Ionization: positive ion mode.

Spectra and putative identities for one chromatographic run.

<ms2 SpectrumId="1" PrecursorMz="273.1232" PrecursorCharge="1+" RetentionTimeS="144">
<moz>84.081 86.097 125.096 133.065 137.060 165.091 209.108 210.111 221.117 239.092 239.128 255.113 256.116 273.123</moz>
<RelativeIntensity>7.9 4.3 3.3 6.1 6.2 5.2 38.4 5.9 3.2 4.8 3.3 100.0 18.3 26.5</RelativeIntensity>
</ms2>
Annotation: C15H17N2O3+; most likely C15H16N2O3 as [M+H]+. No structure assigned.
Annotated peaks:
  84.081 = C5H10N+
  86.097 = C5H12N+
  133.065 = C9H9O+
  137.060 = C8H9O2+
  165.091 = C10H13O2+
  209.108 = C14H13N2+
  255.113 = C15H15N2O2+
  273.123 = precursor

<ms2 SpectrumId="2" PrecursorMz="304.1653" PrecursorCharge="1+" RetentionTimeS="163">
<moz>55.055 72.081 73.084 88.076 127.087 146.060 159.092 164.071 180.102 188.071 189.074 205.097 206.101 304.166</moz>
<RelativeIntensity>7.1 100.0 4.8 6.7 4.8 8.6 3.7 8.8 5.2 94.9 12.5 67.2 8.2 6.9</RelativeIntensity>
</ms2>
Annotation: Putatively Val-trp (C16H21N3O3, [M+H]+): CC(C)C(N)C(=O)NC(Cc1c[nH]c2ccccc12)C(=O)O. Belongs to Organic acids and derivatives > Carboxylic acids and derivatives.
Annotated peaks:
  55.055 = C4H7+
  72.081 = C4H10N+ valine immonium
  127.087 = C6H11N2O+
  146.060 = C9H8NO+
  159.092 = C10H11N2+ tryptophan immonium
  180.102 = C10H14NO2+
  188.071 = C11H10NO2+ (*C(Cc1c[nH]c2ccccc12)C(=O)O)
  205.097 = C11H13N2O2+ (*NC(Cc1c[nH]c2ccccc12)C(=O)O)
  304.166 = precursor

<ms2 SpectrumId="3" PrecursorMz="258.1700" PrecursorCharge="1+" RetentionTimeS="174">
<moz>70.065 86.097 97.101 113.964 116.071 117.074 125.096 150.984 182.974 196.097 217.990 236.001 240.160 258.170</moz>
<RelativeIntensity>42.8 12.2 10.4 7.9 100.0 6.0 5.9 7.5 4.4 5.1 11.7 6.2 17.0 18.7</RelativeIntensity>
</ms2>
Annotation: Level 3: related to the [M+H]+ ion of 3-hydroxylauroyl proline, CCCCCCCCCC(O)CC(=O)N1CCCC1C(=O)O, with -C4H8 (-56.0626 Da). That gives C13H23NO4 ([M+H]+). The link is tentative.
Annotated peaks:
  70.065 = C4H8N+
  97.101 = C7H13+
  116.071 = C5H10NO2+
  125.096 = C8H13O+
  240.160 = C13H22NO3+
  258.170 = precursor

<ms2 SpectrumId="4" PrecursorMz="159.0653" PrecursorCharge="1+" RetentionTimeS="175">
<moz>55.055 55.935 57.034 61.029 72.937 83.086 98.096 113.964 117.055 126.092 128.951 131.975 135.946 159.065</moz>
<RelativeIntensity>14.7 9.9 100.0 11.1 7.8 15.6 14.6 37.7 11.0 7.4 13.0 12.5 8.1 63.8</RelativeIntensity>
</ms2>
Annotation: Composition C7H11O4+; not identified further.
Annotated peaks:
  55.055 = C4H7+
  57.034 = C3H5O+
  61.029 = C2H5O2+
  117.055 = C5H9O3+
  159.065 = precursor
Chance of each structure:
  [(E)-3-acetyloxyprop-2-enyl] acetate, CC(=O)OC=CCOC(C)=O as [M+H]+: 0.08
  2-acetyloxyprop-1-enyl acetate, CC(=O)OC=C(C)OC(C)=O as [M+H]+: 0.07
  Glyceryl diacetate, CC(=O)OCC(CO)OC(C)=O as [M+H-H2O]+: 0.05
  none of these: 0.80

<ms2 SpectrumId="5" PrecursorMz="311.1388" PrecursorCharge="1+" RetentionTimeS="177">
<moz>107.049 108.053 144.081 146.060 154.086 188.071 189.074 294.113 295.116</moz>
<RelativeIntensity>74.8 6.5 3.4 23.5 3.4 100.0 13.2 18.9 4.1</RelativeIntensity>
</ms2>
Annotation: [M+H]+ of C18H18N2O3; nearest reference c1cccc(CNC(Cc2c[nH]c3ccccc23)C(=O)O)c1O, or a close isomer.
Annotated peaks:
  107.049 = C7H7O+
  144.081 = C10H10N+
  146.060 = C9H8NO+
  188.071 = C11H10NO2+
  294.113 = C18H16NO3+

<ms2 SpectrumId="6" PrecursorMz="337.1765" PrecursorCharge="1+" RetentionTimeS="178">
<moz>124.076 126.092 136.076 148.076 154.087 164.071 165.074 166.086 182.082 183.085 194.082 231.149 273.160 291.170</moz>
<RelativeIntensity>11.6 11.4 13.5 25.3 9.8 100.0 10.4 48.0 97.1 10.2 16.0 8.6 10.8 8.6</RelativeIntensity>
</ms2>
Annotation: C17H25N2O5+; most likely C17H24N2O5 as [M+H]+. No structure assigned.
Annotated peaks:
  124.076 = C7H10NO+
  126.092 = C7H12NO+
  136.076 = C8H10NO+
  148.076 = C9H10NO+
  154.087 = C8H12NO2+
  164.071 = C9H10NO2+
  166.086 = C9H12NO2+
  182.082 = C9H12NO3+
  194.082 = C10H12NO3+
  231.149 = C14H19N2O+
  273.160 = C16H21N2O2+
  291.170 = C16H23N2O3+

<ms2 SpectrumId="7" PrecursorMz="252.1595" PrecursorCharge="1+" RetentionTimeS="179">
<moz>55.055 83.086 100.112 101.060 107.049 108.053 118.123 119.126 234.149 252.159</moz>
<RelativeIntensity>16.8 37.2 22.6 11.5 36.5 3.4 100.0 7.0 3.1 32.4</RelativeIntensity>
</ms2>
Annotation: Composition C14H22NO3+; not identified further.
Annotated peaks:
  55.055 = C4H7+
  83.086 = C6H11+
  100.112 = C6H14N+
  101.060 = C5H9O2+
  107.049 = C7H7O+
  118.123 = C6H16NO+
  252.159 = precursor

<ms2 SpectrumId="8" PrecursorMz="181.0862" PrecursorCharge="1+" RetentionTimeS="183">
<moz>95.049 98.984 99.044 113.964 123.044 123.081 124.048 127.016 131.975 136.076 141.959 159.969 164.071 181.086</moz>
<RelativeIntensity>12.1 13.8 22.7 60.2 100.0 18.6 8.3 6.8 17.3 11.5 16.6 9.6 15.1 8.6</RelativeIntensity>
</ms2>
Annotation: Composition C10H13O3+; not identified further.
Annotated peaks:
  95.049 = C6H7O+
  99.044 = C5H7O2+
  123.044 = C7H7O2+
  123.081 = C8H11O+
  181.086 = precursor

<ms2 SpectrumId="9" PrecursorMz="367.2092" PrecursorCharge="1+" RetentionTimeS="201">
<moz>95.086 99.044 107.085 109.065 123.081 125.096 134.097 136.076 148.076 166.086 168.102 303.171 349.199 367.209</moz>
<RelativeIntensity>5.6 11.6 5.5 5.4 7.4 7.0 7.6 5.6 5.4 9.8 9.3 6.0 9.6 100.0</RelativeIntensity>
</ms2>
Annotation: Level 4: C16H26N6O4 | [M+H]+.
Annotated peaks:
  95.086 = C7H11+
  99.044 = C5H7O2+
  107.085 = C8H11+
  109.065 = C7H9O+
  123.081 = C8H11O+
  125.096 = C8H13O+
  134.097 = C9H12N+
  136.076 = C8H10NO+
  148.076 = C9H10NO+
  166.086 = C9H12NO2+
  168.102 = C9H14NO2+
  349.199 = C16H25N6O3+
  367.209 = precursor

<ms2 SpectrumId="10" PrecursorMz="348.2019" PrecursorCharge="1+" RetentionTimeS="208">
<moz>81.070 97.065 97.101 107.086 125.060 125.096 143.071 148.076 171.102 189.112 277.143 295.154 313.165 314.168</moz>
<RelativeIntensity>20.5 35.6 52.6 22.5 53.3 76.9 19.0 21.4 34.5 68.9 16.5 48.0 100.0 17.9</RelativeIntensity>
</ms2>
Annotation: Composition C16H30NO7+; not identified further.
Annotated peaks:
  81.070 = C6H9+
  97.065 = C6H9O+
  97.101 = C7H13+
  107.086 = C8H11+
  125.060 = C7H9O2+
  125.096 = C8H13O+
  143.071 = C7H11O3+
  171.102 = C9H15O3+
  189.112 = C9H17O4+
  277.143 = C16H21O4+
  295.154 = C16H23O5+
  313.165 = C16H25O6+

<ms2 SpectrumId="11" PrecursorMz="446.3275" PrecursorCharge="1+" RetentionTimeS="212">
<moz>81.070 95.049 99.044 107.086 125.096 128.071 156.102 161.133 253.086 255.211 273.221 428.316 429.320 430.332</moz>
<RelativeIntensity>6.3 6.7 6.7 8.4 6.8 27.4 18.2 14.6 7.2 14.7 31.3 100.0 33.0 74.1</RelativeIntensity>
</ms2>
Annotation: Composition C27H44NO4+; not identified further. Class: Steroids and steroid derivatives.
Annotated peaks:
  81.070 = C6H9+
  95.049 = C6H7O+
  99.044 = C5H7O2+
  107.086 = C8H11+
  125.096 = C8H13O+
  128.071 = C6H10NO2+
  156.102 = C8H14NO2+
  161.133 = C12H17+
  255.211 = C19H27+
  273.221 = C19H29O+
  428.316 = C27H42NO3+

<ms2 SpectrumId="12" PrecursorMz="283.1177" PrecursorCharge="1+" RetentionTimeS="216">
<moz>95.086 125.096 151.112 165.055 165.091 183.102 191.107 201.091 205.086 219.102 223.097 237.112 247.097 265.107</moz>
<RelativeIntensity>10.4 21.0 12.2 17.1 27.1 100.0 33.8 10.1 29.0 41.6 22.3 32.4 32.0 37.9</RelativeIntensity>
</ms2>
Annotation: C14H19O6+; most likely C14H18O6 as [M+H]+. No structure assigned.
Annotated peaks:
  95.086 = C7H11+
  125.096 = C8H13O+
  151.112 = C10H15O+
  165.055 = C9H9O3+
  165.091 = C10H13O2+
  183.102 = C10H15O3+
  191.107 = C12H15O2+
  201.091 = C13H13O2+
  205.086 = C12H13O3+
  219.102 = C13H15O3+
  223.097 = C12H15O4+
  237.112 = C13H17O4+
  247.097 = C14H15O4+
  265.107 = C14H17O5+
Chance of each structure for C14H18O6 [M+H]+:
  CC1CCC2C(=O)C(=O)OC3OC4(C)CCC1C32OO4: 0.38
  CC1C(=O)OC2OC3(C)CCC4CC(=O)CC1C42OO3: 0.03
  none of these: 0.59

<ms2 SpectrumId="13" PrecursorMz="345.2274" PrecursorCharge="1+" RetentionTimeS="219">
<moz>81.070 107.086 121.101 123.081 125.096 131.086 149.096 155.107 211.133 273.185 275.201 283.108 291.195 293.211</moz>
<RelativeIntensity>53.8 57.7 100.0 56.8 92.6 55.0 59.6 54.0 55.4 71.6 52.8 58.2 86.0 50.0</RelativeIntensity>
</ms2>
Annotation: Composition C18H33O6+; not identified further.
Annotated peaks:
  81.070 = C6H9+
  107.086 = C8H11+
  121.101 = C9H13+
  123.081 = C8H11O+
  125.096 = C8H13O+
  131.086 = C10H11+
  149.096 = C10H13O+
  155.107 = C9H15O2+
  211.133 = C12H19O3+
  273.185 = C18H25O2+
  291.195 = C18H27O3+

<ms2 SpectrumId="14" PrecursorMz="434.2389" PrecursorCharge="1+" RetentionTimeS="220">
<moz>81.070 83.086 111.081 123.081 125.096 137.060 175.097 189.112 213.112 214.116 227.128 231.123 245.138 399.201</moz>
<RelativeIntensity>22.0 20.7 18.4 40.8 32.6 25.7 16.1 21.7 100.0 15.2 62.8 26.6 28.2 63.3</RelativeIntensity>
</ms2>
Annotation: C20H36NO9+; most likely C20H32O9 as [M+NH4]+. No structure assigned.
Annotated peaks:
  81.070 = C6H9+
  83.086 = C6H11+
  111.081 = C7H11O+
  123.081 = C8H11O+
  125.096 = C8H13O+
  137.060 = C8H9O2+
  175.097 = C8H15O4+
  189.112 = C9H17O4+
  213.112 = C11H17O4+
  227.128 = C12H19O4+
  231.123 = C11H19O5+
  245.138 = C12H21O5+
  399.201 = C20H31O8+

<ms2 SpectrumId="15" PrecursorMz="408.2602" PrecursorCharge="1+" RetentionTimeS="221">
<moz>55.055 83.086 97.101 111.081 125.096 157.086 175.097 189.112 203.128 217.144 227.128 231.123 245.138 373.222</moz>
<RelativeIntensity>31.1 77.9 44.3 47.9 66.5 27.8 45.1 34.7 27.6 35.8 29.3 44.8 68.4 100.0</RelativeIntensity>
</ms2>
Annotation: C19H38NO8+; most likely C19H34O8 as [M+NH4]+. No structure assigned.
Annotated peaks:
  55.055 = C4H7+
  83.086 = C6H11+
  97.101 = C7H13+
  111.081 = C7H11O+
  125.096 = C8H13O+
  157.086 = C8H13O3+
  175.097 = C8H15O4+
  189.112 = C9H17O4+
  203.128 = C10H19O4+
  217.144 = C11H21O4+
  231.123 = C11H19O5+
  245.138 = C12H21O5+
  373.222 = C19H33O7+

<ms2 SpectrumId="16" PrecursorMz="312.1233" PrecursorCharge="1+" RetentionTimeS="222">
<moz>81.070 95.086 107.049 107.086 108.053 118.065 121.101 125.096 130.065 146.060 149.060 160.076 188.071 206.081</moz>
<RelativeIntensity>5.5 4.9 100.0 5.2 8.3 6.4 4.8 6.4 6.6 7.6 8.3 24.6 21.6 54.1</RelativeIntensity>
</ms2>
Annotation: C18H18NO4+; most likely C18H17NO4 as [M+H]+. No structure assigned.
Annotated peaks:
  81.070 = C6H9+
  95.086 = C7H11+
  107.049 = C7H7O+
  107.086 = C8H11+
  118.065 = C8H8N+
  121.101 = C9H13+
  125.096 = C8H13O+
  130.065 = C9H8N+
  146.060 = C9H8NO+
  149.060 = C9H9O2+
  160.076 = C10H10NO+
  188.071 = C11H10NO2+
  206.081 = C11H12NO3+

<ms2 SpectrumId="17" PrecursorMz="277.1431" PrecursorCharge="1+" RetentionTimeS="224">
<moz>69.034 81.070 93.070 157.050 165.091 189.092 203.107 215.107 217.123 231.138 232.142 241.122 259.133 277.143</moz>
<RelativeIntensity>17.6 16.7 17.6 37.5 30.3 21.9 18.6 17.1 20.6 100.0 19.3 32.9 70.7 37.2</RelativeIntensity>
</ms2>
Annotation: C16H21O4+; most likely C16H20O4 as [M+H]+. No structure assigned.
Annotated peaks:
  69.034 = C4H5O+
  81.070 = C6H9+
  93.070 = C7H9+
  157.050 = C7H9O4+
  165.091 = C10H13O2+
  189.092 = C12H13O2+
  203.107 = C13H15O2+
  215.107 = C14H15O2+
  217.123 = C14H17O2+
  231.138 = C15H19O2+
  241.122 = C16H17O2+
  259.133 = C16H19O3+
  277.143 = precursor
Chance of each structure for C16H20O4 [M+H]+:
  CC1=C(C)C(=O)C(CCC2(C)CCC(=O)O2)=C(C)C1=O: 0.08
  CC(=CCC1=C(C)C(=O)C(C)=C(C)C1=O)CCC(=O)O: 0.08
  none of these: 0.84

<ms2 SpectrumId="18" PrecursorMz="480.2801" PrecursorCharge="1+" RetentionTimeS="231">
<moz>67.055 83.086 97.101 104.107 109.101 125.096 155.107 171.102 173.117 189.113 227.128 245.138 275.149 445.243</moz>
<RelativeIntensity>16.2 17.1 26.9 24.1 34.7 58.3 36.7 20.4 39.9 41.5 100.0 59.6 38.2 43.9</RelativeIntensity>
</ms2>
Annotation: Composition C22H42NO10+; not identified further.
Annotated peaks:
  67.055 = C5H7+
  83.086 = C6H11+
  97.101 = C7H13+
  109.101 = C8H13+
  125.096 = C8H13O+
  155.107 = C9H15O2+
  171.102 = C9H15O3+
  173.117 = C9H17O3+
  189.113 = C9H17O4+
  227.128 = C12H19O4+
  245.138 = C12H21O5+
  275.149 = C13H23O6+
  445.243 = C22H37O9+

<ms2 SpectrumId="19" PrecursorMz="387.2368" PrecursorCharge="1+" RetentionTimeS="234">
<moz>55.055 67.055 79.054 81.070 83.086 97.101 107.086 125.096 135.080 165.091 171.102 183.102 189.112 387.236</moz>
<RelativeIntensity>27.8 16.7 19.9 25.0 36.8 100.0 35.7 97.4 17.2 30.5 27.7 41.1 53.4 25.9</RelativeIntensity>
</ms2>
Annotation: Composition C20H35O7+; not identified further.
Annotated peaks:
  55.055 = C4H7+
  67.055 = C5H7+
  79.054 = C6H7+
  81.070 = C6H9+
  83.086 = C6H11+
  97.101 = C7H13+
  107.086 = C8H11+
  125.096 = C8H13O+
  135.080 = C9H11O+
  165.091 = C10H13O2+
  171.102 = C9H15O3+
  183.102 = C10H15O3+
  189.112 = C9H17O4+
  387.236 = precursor

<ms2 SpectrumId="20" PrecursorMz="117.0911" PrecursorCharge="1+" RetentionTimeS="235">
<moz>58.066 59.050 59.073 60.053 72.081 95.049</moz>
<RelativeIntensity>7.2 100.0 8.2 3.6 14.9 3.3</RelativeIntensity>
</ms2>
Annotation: Composition C6H13O2+; not identified further.
Annotated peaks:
  59.050 = C3H7O+

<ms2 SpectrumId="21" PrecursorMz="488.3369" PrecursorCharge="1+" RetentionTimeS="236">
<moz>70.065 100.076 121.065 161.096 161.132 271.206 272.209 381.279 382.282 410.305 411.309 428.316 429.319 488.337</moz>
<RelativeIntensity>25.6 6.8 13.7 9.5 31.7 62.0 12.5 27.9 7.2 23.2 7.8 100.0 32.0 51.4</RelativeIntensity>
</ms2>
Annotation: C29H46NO5+; most likely C29H45NO5 as [M+H]+. No structure assigned. Class: Steroids and steroid derivatives.
Annotated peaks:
  70.065 = C4H8N+
  100.076 = C5H10NO+
  121.065 = C8H9O+
  161.096 = C11H13O+
  161.132 = C12H17+
  271.206 = C19H27O+
  381.279 = C26H37O2+
  410.305 = C27H40NO2+
  428.316 = C27H42NO3+
  488.337 = precursor

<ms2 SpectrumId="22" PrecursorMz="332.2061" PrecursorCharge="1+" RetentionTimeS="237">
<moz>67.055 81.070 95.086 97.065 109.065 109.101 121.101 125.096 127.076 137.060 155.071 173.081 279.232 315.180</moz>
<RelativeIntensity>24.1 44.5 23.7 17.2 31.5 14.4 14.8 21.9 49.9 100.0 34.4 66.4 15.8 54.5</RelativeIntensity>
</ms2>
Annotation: C16H30NO6+; most likely C16H26O6 as [M+NH4]+. No structure assigned.
Annotated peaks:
  67.055 = C5H7+
  81.070 = C6H9+
  95.086 = C7H11+
  97.065 = C6H9O+
  109.065 = C7H9O+
  109.101 = C8H13+
  121.101 = C9H13+
  125.096 = C8H13O+
  127.076 = C7H11O2+
  137.060 = C8H9O2+
  155.071 = C8H11O3+
  173.081 = C8H13O4+
  315.180 = C16H27O6+

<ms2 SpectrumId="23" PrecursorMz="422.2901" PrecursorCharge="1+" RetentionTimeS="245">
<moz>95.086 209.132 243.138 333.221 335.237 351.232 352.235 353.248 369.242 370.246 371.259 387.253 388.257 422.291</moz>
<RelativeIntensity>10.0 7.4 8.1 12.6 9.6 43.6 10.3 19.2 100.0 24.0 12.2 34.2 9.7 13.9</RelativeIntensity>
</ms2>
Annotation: C24H40NO5+; most likely C24H36O5 as [M+NH4]+. No structure assigned. Class: Steroids and steroid derivatives.
Annotated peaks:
  95.086 = C7H11+
  209.132 = C16H17+
  333.221 = C24H29O+
  351.232 = C24H31O2+
  369.242 = C24H33O3+
  387.253 = C24H35O4+
  422.291 = precursor
Chance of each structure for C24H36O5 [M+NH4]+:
  3a-7,12-diketo-cholanic-acid, CC(CCC(=O)O)C1CCC2C3C(=O)CC4CC(O)CCC4(C)C3CC(=O)C12C: 0.15
  3alpha,12alpha-Dihydroxy-6-oxo-5beta-chol-7-en-24-oic Acid, CC(CCC(=O)O)C1CCC2C3=CC(=O)C4CC(O)CCC4(C)C3CC(O)C21C: 0.06
  6,7-diketolithocholic acid, CC(CCC(=O)O)C1CCC2C3C(=O)C(=O)C4CC(O)CCC4(C)C3CCC12C: 0.05
  none of these: 0.74

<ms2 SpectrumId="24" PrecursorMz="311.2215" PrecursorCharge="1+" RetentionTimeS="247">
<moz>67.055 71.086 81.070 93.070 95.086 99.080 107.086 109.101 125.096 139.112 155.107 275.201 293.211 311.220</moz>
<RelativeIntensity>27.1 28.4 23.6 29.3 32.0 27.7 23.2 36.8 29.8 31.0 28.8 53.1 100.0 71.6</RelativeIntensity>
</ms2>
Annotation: Not annotated.

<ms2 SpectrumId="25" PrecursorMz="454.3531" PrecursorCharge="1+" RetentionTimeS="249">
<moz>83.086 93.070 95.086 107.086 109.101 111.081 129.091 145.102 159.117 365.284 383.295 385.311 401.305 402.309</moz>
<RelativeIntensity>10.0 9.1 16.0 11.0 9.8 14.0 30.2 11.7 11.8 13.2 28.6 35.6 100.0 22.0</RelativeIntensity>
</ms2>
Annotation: C26H48NO5+; most likely C26H44O5 as [M+NH4]+. No structure assigned. Class: Steroids and steroid derivatives.
Annotated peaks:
  83.086 = C6H11+
  93.070 = C7H9+
  95.086 = C7H11+
  107.086 = C8H11+
  109.101 = C8H13+
  111.081 = C7H11O+
  129.091 = C7H13O2+
  145.102 = C11H13+
  159.117 = C12H15+
  365.284 = C26H37O+
  383.295 = C26H39O2+
  401.305 = C26H41O3+

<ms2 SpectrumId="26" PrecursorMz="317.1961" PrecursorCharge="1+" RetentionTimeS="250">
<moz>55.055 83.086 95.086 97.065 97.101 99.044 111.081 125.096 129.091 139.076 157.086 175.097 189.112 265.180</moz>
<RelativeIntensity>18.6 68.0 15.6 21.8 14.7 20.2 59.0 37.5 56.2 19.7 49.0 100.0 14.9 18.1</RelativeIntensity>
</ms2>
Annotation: C16H29O6+; most likely C16H28O6 as [M+H]+. No structure assigned.
Annotated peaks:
  55.055 = C4H7+
  83.086 = C6H11+
  95.086 = C7H11+
  97.065 = C6H9O+
  97.101 = C7H13+
  99.044 = C5H7O2+
  111.081 = C7H11O+
  125.096 = C8H13O+
  129.091 = C7H13O2+
  139.076 = C8H11O2+
  157.086 = C8H13O3+
  175.097 = C8H15O4+
  189.112 = C9H17O4+

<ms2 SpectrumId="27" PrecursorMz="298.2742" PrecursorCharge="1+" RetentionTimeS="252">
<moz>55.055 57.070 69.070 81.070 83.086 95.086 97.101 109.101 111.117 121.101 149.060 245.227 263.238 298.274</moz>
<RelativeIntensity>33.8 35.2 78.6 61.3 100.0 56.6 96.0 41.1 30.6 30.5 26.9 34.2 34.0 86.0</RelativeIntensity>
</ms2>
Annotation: Composition C18H36NO2+; not identified further.
Annotated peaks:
  55.055 = C4H7+
  57.070 = C4H9+
  69.070 = C5H9+
  81.070 = C6H9+
  83.086 = C6H11+
  95.086 = C7H11+
  97.101 = C7H13+
  109.101 = C8H13+
  111.117 = C8H15+
  121.101 = C9H13+
  245.227 = C18H29+
  263.238 = C18H31O+
  298.274 = precursor

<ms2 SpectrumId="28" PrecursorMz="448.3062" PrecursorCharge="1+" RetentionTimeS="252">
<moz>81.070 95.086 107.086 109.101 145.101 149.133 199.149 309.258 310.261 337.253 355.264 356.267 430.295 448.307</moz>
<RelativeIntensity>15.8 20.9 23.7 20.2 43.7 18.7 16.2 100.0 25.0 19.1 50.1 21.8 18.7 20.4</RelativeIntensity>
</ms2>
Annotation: Composition C26H42NO5+; not identified further. Class: Steroids and steroid derivatives.
Annotated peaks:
  81.070 = C6H9+
  95.086 = C7H11+
  107.086 = C8H11+
  109.101 = C8H13+
  145.101 = C11H13+
  149.133 = C11H17+
  199.149 = C15H19+
  309.258 = C23H33+
  337.253 = C24H33O+
  355.264 = C24H35O2+
  430.295 = C26H40NO4+
  448.307 = precursor

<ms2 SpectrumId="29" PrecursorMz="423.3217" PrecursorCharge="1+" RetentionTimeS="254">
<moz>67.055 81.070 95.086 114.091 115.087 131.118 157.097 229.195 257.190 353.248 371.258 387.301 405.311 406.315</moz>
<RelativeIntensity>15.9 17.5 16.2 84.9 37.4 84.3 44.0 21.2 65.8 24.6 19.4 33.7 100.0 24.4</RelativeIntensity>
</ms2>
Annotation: C24H43N2O4+; most likely C24H42N2O4 as [M+H]+. No structure assigned.
Annotated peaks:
  67.055 = C5H7+
  81.070 = C6H9+
  95.086 = C7H11+
  114.091 = C6H12NO+
  115.087 = C5H11N2O+
  131.118 = C6H15N2O+
  157.097 = C7H13N2O2+
  229.195 = C17H25+
  387.301 = C24H39N2O2+
  405.311 = C24H41N2O3+

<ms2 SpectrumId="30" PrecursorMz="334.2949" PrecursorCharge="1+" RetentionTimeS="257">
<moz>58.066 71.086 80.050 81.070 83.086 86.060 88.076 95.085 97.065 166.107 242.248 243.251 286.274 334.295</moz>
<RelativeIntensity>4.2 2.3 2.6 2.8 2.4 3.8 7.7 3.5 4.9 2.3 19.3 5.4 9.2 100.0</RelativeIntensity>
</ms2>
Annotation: Ion formula probably C18H40NO4+.
Annotated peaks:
  58.066 = C3H8N+
  71.086 = C5H11+
  80.050 = C5H6N+
  81.070 = C6H9+
  83.086 = C6H11+
  86.060 = C4H8NO+
  88.076 = C4H10NO+
  95.085 = C7H11+
  97.065 = C6H9O+
  166.107 = C6H16NO4+
  242.248 = C15H32NO+
  286.274 = C17H36NO2+
  334.295 = precursor

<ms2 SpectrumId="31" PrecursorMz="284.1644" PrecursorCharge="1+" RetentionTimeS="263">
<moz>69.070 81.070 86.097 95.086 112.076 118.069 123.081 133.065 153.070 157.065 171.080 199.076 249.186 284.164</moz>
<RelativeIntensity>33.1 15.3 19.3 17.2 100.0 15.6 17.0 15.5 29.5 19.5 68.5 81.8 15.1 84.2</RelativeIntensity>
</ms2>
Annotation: C18H22NO2+; most likely C18H21NO2 as [M+H]+. No structure assigned.
Annotated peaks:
  69.070 = C5H9+
  81.070 = C6H9+
  86.097 = C5H12N+
  95.086 = C7H11+
  112.076 = C6H10NO+
  123.081 = C8H11O+
  133.065 = C9H9O+
  153.070 = C12H9+
  157.065 = C11H9O+
  171.080 = C12H11O+
  199.076 = C13H11O2+
  284.164 = precursor
Chance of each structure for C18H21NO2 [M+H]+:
  O=C(C=CC=CC=Cc1ccc(O)cc1)N1CCCCC1 (in silico): 0.14
  none of these: 0.86

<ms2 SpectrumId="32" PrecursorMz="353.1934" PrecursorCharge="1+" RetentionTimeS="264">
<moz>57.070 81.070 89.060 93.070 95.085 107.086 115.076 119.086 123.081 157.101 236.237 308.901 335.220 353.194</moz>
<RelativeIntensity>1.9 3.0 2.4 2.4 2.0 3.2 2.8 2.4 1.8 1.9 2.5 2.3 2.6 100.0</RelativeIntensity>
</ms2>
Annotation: C17H30NaO6+; most likely C17H30O6 as [M+Na]+. No structure assigned. This ion alone may not settle the call.
Annotated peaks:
  57.070 = C4H9+
  81.070 = C6H9+
  89.060 = C4H9O2+
  93.070 = C7H9+
  95.085 = C7H11+
  107.086 = C8H11+
  115.076 = C6H11O2+
  119.086 = C9H11+
  123.081 = C8H11O+
  157.101 = C12H13+
  353.194 = precursor

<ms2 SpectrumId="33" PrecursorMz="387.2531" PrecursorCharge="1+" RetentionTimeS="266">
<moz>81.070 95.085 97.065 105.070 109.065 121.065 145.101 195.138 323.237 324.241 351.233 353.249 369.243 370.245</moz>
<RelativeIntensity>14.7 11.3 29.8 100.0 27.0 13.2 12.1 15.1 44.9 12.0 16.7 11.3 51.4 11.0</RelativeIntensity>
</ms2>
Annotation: Composition C24H35O4+; not identified further. Class: Steroids and steroid derivatives.
Annotated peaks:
  81.070 = C6H9+
  95.085 = C7H11+
  97.065 = C6H9O+
  105.070 = C8H9+
  109.065 = C7H9O+
  121.065 = C8H9O+
  145.101 = C11H13+
  195.138 = C12H19O2+
  323.237 = C23H31O+
  351.233 = C24H31O2+
  369.243 = C24H33O3+
